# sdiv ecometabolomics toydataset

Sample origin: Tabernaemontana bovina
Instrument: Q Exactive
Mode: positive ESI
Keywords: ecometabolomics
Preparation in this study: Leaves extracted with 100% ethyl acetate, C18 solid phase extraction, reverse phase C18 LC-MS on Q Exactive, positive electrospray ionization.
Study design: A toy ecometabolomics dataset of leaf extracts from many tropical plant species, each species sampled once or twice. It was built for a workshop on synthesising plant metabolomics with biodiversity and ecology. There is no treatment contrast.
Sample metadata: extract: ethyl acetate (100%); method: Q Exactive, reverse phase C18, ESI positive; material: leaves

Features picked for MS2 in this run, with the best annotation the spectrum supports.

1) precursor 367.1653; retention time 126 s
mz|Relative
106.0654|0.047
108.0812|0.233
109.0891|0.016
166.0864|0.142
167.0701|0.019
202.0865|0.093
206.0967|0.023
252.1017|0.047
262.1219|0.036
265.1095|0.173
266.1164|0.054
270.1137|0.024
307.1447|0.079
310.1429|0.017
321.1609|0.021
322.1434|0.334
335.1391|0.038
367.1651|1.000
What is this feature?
Composition C21H23N2O4+; not identified further.
Peak formulas, by exact mass: 106.0654 C7H8N+ | 108.0812 C7H10N+ | 166.0864 C9H12NO2+ | 167.0701 C9H11O3+ | 202.0865 C12H12NO2+ | 206.0967 C15H12N+ | 252.1017 C16H14NO2+ | 262.1219 C15H18O4+• | 265.1095 C17H15NO2+• | 270.1137 C16H16NO3+ loss of C5H7NO | 307.1447 C19H19N2O2+ loss of C2H4O2 | 321.1609 C20H21N2O2+ loss of CH2O2 | 322.1434 C20H20NO3+ loss of CH3NO | 335.1391 C20H19N2O3+ loss of CH4O | 367.1651 C21H23N2O4+ precursor

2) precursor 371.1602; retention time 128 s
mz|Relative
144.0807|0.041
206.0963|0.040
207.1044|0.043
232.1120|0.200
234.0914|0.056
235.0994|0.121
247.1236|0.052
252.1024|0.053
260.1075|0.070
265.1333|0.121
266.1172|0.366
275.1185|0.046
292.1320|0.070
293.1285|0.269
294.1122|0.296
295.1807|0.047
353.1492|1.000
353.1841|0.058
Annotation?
Ion C20H23N2O5+, likely [M+H]+ of C20H22N2O5; structure open.
Peak formulas, by exact mass: 144.0807 C10H10N+ | 232.1120 C17H14N+ | 234.0914 C16H12NO+ | 235.0994 C16H13NO+• | 247.1236 C17H15N2+ | 252.1024 C16H14NO2+ | 260.1075 C18H14NO+ | 265.1333 C17H17N2O+ | 266.1172 C17H16NO2+ | 275.1185 C18H15N2O+ loss of C2H8O4 | 293.1285 C18H17N2O2+ loss of C2H6O3 | 294.1122 C18H16NO3+ loss of C2H7NO2 | 353.1492 C20H21N2O4+ loss of H2O

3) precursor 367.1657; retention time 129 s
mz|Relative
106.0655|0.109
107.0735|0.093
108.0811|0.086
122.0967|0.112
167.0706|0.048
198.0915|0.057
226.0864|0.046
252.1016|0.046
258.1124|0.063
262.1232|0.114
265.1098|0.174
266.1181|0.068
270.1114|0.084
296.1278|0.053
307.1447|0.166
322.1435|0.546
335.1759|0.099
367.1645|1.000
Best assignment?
Composition C21H23N2O4+; not identified further.
Peak formulas, by exact mass: 106.0655 C7H8N+ | 107.0735 C7H9N+• | 108.0811 C7H10N+ | 122.0967 C8H12N+ | 167.0706 C9H11O3+ | 198.0915 C13H12NO+ | 226.0864 C14H12NO2+ | 252.1016 C16H14NO2+ | 258.1124 C15H16NO3+ | 262.1232 C18H16NO+ | 265.1098 C17H15NO2+• | 266.1181 C17H16NO2+ | 296.1278 C18H18NO3+ loss of C3H5NO | 307.1447 C19H19N2O2+ loss of C2H4O2 | 322.1435 C20H20NO3+ loss of CH3NO | 367.1645 C21H23N2O4+ precursor
